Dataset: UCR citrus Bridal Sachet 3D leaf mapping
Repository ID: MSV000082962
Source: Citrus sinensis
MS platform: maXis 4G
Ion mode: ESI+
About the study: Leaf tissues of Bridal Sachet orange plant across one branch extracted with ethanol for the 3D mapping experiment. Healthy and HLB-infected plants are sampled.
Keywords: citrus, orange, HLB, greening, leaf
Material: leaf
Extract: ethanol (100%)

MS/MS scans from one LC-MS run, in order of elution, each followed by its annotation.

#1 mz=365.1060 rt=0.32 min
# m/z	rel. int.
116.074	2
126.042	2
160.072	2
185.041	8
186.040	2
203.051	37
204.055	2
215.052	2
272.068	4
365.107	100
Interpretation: Ion formula C12H22NaO11+; adduct and structure open. Estimated probability 0.94.
Peaks: 215.052 = C7H12NaO6+ | 203.051 = C6H12NaO6+ | 185.041 = C6H10NaO5+

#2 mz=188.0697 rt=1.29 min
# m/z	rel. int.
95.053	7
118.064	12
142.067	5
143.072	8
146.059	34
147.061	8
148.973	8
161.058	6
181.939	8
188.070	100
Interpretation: Ion formula C11H10NO2+; adduct and structure open. Estimated probability 0.97.
Peaks: 188.070 = precursor | 161.058 = C10H9O2+ (loss of HCN) | 146.059 = C9H8NO+ (loss of C2H2O) | 118.064 = C8H8N+ (loss of C3H2O2)

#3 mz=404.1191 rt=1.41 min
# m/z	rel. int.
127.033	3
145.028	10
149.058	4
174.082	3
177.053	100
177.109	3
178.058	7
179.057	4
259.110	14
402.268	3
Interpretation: Ion formula C16H22NO11+; adduct and structure open. Another ion of the same compound would help confirm this. Estimated probability 0.95.
Peaks: 177.053 = C10H9O3+ | 149.058 = C9H9O2+ | 145.028 = C9H5O2+

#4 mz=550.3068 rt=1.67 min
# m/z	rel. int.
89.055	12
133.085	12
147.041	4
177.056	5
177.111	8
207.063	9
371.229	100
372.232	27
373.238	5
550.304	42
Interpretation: Ion formula C22H48NO14+; adduct and structure open. Estimated probability 0.97.
Peaks: 550.304 = precursor | 207.063 = C11H11O4+ | 177.111 = C8H17O4+ | 177.056 = C10H9O3+ | 133.085 = C6H13O3+

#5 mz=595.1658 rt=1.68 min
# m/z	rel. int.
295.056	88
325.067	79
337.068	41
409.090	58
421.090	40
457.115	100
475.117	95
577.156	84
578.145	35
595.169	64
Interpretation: Ion formula C27H31O15+; adduct and structure open. Estimated probability 1.00.
Peaks: 595.169 = precursor | 577.156 = C27H29O14+ (loss of H2O) | 475.117 = C23H23O11+ | 337.068 = C19H13O6+ | 325.067 = C18H13O6+

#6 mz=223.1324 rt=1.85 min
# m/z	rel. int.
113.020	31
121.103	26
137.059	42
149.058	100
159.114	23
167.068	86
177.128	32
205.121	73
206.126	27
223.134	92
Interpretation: Ion formula C13H19O3+; adduct and structure open. Estimated probability 0.98.
Peaks: 223.134 = precursor | 205.121 = C13H17O2+ (loss of H2O) | 177.128 = C12H17O+ (loss of CH2O2) | 167.068 = C9H11O3+ (loss of C4H8) | 149.058 = C9H9O2+ (loss of C4H10O) | 137.059 = C8H9O2+ (loss of C5H10O)

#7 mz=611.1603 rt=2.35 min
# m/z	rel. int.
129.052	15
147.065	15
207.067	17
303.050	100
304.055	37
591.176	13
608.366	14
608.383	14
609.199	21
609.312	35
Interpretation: Ion formula C27H31O16+; adduct and structure open. Estimated probability 0.99.
Peaks: 303.050 = C15H11O7+ | 147.065 = C6H11O4+

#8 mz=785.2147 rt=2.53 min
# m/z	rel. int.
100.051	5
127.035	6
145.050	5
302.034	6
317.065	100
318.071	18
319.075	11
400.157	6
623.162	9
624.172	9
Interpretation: Ion C34H41O21+, likely [M+H]+ of C34H40O21; structure open. Estimated probability 0.90.
Peaks: 317.065 = C16H13O7+ | 145.050 = C6H9O4+

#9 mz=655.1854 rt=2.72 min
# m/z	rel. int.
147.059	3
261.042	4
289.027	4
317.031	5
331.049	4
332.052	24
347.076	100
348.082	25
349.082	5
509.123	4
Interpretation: Ion formula C29H35O17+; adduct and structure open. Estimated probability 1.00.
Peaks: 347.076 = C17H15O8+ | 261.042 = C6H13O11+

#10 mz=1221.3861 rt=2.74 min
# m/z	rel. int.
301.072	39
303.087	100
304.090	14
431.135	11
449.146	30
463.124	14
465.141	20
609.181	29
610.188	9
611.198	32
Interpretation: Ion formula C56H69O30+; adduct and structure open. Class: Flavonoids. Estimated probability 1.00.
Ranked candidates for C28H34O15 [2M+H]+: 0.30 Hesperidin, COc1ccc(C2CC(=O)c3c(O)cc(OC4OC(COC5OC(C)C(O)C(O)C5O)C(O)C(O)C4O)cc3O2)cc1O | 0.15 Neohesperidin, COc1ccc(C2CC(=O)c3c(O)cc(OC4OC(CO)C(O)C(O)C4OC4OC(C)C(O)C(O)C4O)cc3O2)cc1O | 0.04 Clematin, COc1cc(C2CC(=O)c3c(O)cc(OC4OC(COC5OC(C)C(O)C(O)C5O)C(O)C(O)C4O)cc3O2)ccc1O | 0.51 none of these
Peaks: 303.087 = C16H15O6+ | 301.072 = C16H13O6+

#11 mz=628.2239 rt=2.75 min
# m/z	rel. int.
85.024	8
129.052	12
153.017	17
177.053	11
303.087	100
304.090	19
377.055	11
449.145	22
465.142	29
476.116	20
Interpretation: Ion formula C28H38NO15+; adduct and structure open. Estimated probability 1.00.
Peaks: 377.055 = C10H17O15+ | 303.087 = C16H15O6+ | 177.053 = C10H9O3+ | 153.017 = C7H5O4+

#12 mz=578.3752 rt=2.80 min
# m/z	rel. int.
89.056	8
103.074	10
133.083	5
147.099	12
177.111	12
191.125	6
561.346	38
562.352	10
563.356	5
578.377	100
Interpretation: Ion C25H56NO13+, likely [M+NH4]+ of C25H52O13; structure open. Class: Organooxygen compounds. Estimated probability 0.94.
Ranked candidates for C25H52O13 [M+NH4]+: 0.53 COCCOCCOCCOCCOCCOCCOCCOCCOCCOCCOCCOCCO | 0.47 none of these
Peaks: 578.377 = precursor | 561.346 = C25H53O13+ (loss of NH3) | 177.111 = C8H17O4+ | 103.074 = C5H11O2+

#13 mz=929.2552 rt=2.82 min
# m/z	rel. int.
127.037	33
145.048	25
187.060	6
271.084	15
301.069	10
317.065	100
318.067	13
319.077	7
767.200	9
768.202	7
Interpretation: Ion formula C40H49O25+; adduct and structure open. Estimated probability 0.95.
Peaks: 767.200 = C34H39O20+ | 317.065 = C16H13O7+ | 301.069 = C16H13O6+ | 187.060 = C8H11O5+ | 145.048 = C6H9O4+

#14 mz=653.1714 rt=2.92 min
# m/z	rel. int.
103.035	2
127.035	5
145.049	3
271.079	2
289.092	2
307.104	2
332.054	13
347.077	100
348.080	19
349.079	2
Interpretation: Ion formula C29H33O17+; adduct and structure open. Estimated probability 1.00.
Peaks: 347.077 = C17H15O8+

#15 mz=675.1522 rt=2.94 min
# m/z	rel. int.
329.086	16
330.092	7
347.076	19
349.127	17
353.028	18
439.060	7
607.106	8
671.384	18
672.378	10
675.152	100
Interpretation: Ion formula C29H32NaO17+; adduct and structure open. Estimated probability 0.92.
Peaks: 675.152 = precursor | 439.060 = C20H16NaO10+

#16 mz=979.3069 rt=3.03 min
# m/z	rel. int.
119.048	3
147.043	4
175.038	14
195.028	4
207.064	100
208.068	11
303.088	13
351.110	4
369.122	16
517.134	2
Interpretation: Ion formula C45H55O24+; adduct and structure open. Estimated probability 0.99.
Peaks: 351.110 = C10H23O13+ | 303.088 = C16H15O6+ | 207.064 = C11H11O4+ | 175.038 = C10H7O3+ | 147.043 = C9H7O2+

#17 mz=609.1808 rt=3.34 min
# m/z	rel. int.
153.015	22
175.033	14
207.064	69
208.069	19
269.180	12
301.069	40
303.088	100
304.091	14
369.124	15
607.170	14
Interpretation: Ion formula C28H33O15+; adduct and structure open. Estimated probability 0.93.
Peaks: 303.088 = C16H15O6+ | 301.069 = C16H13O6+ | 207.064 = C11H11O4+

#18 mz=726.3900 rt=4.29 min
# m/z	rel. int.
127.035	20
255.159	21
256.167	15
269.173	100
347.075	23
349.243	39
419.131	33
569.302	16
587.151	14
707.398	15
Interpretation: Level 4: C41H49F2N7O3 | [M+H]+.
Peaks: 349.243 = C21H31F2N2+

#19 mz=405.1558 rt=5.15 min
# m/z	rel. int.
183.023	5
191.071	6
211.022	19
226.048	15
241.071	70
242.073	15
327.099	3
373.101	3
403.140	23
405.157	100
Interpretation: Ion C21H25O8+, likely [M+H]+ of C21H24O8; structure open. Estimated probability 0.94.
Ranked candidates for C21H24O8 [M+H]+: 0.41 Citromitin, COc1ccc(C2CC(=O)c3c(OC)c(OC)c(OC)c(OC)c3O2)cc1OC | 0.05 COc1c(C)cc(C2CC(=O)c3c(OC)c(OC)c(OC)c(OC)c3O2)cc1O | 0.05 COc1ccc(C=CC(=O)c2c(O)c(OC)c(OC)c(OC)c2OC)cc1OC | 0.49 none of these
Peaks: 405.157 = precursor | 241.071 = C11H13O6+ | 211.022 = C9H7O6+ | 191.071 = C11H11O3+

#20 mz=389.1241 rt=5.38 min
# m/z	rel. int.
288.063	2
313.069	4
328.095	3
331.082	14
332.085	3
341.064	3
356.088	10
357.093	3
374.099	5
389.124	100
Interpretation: [M+H]+ of C20H20O8. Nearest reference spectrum Artemetin, COc1ccc(-c2oc3cc(OC)c(OC)c(O)c3c(=O)c2OC)cc1OC; the fit is partial, so an isomer is as likely.
Peaks: 389.124 = precursor | 341.064 = C18H13O7+ (loss of C2H8O) | 331.082 = C17H15O7+ (loss of C3H6O) | 313.069 = C17H13O6+ (loss of C3H8O2)

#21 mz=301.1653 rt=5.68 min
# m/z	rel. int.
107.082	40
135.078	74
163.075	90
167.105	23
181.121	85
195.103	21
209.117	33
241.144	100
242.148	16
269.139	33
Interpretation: Ion C15H25O6+, likely [M+H]+ of C15H24O6; structure open. Estimated probability 0.97.
Peaks: 269.139 = C14H21O5+ (loss of CH4O) | 241.144 = C13H21O4+ (loss of C2H4O2) | 209.117 = C12H17O3+ (loss of C3H8O3) | 181.121 = C11H17O2+ | 167.105 = C10H15O2+ | 163.075 = C10H11O2+

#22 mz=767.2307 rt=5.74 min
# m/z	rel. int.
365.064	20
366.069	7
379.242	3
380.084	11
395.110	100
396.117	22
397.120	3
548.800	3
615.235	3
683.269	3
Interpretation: Ion formula C40H40NaO14+; adduct and structure open. Estimated probability 1.00.

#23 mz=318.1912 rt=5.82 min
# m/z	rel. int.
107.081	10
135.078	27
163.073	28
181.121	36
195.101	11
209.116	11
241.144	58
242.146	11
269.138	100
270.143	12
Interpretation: Ion C15H28NO6+, likely [M+NH4]+ of C15H24O6; structure open. Estimated probability 0.96.
Peaks: 269.138 = C14H21O5+ (loss of CH7NO) | 241.144 = C13H21O4+ (loss of C2H7NO2) | 209.116 = C12H17O3+ | 181.121 = C11H17O2+ | 163.073 = C10H11O2+

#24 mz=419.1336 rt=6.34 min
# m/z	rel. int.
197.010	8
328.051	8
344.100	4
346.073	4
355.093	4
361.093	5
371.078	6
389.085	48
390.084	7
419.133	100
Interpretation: Ion C21H23O9+, likely [M+H]+ of C21H22O9; structure open. Estimated probability 0.91.
Ranked candidates for C21H22O9 [M+H]+: 0.07 Natsudaidain, COc1ccc(-c2oc3c(OC)c(OC)c(OC)c(OC)c3c(=O)c2O)cc1OC | 0.04 Gardenin A, COc1cc(-c2cc(=O)c3c(O)c(OC)c(OC)c(OC)c3o2)cc(OC)c1OC | 0.89 none of these
Peaks: 419.133 = precursor | 389.085 = C19H17O9+ (loss of C2H6) | 371.078 = C19H15O8+ (loss of C2H8O) | 361.093 = C18H17O8+ (loss of C3H6O)

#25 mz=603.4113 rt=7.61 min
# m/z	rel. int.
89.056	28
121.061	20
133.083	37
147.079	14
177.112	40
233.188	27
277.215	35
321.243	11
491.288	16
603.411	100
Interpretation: Ion C32H59O10+, likely [M+H]+ of C32H58O10; structure open. Estimated probability 0.91.
Ranked candidates for C32H58O10 [M+H]+: 0.26 Igepal CA, CC(C)(C)CC(C)(C)c1ccc(OCCOCCOCCOCCOCCOCCOCCOCCOCCO)cc1 | 0.74 none of these
Peaks: 603.411 = precursor | 491.288 = C24H43O10+ | 321.243 = C20H33O3+ | 277.215 = C18H29O2+ | 233.188 = C16H25O+ | 177.112 = C8H17O4+ | 147.079 = C10H11O+

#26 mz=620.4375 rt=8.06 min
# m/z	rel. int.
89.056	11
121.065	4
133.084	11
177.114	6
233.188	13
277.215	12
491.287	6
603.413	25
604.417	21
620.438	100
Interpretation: Ion formula C32H62NO10+; adduct and structure open. Class: Benzene and substituted derivatives. Estimated probability 0.99.
Peaks: 620.438 = precursor | 603.413 = C32H59O10+ (loss of NH3) | 491.287 = C24H43O10+ | 277.215 = C18H29O2+ | 233.188 = C16H25O+ | 121.065 = C8H9O+

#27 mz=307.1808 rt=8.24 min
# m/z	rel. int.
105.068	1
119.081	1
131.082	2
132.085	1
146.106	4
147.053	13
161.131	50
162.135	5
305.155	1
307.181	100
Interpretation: Putatively Fenazaquin (C20H22N2O, [M+H]+): CC(C)(C)c1ccc(CCOc2ncnc3ccccc23)cc1.
Peaks: 307.181 = precursor | 161.131 = C12H17+ (piece *CCc1ccc(C(C)(C)C)cc1) | 105.068 = C8H9+

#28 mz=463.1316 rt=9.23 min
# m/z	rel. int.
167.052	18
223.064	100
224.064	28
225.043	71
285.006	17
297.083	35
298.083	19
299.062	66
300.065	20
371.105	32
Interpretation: Ion formula C23H22F3N2O3S+; adduct and structure open. Estimated probability 0.92.
Peaks: 223.064 = C14H8FN2+

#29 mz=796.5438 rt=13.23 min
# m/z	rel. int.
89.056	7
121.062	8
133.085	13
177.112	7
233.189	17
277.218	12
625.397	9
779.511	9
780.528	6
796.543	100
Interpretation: Ion formula C40H78NO14+; adduct and structure open. Estimated probability 0.96.
Peaks: 796.543 = precursor | 779.511 = C40H75O14+ (loss of NH3) | 277.218 = C18H29O2+ | 233.189 = C16H25O+ | 177.112 = C8H17O4+ | 133.085 = C6H13O3+

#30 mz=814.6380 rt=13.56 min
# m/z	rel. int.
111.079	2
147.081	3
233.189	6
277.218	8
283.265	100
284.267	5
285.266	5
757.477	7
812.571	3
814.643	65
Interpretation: Ion C46H88NO10+, likely [M+NH4]+ of C46H84O10; structure open. Estimated probability 0.94.
Ranked candidates for C46H84O10 [M+NH4]+: 0.45 CCCCCCCCCCCCCCCC(=O)OCCOCCOCCOCCOCCOCCOCCOCCOc1ccc(CCCCCCCC)cc1 | 0.55 none of these
Peaks: 814.643 = precursor | 283.265 = C18H35O2+ | 233.189 = C16H25O+
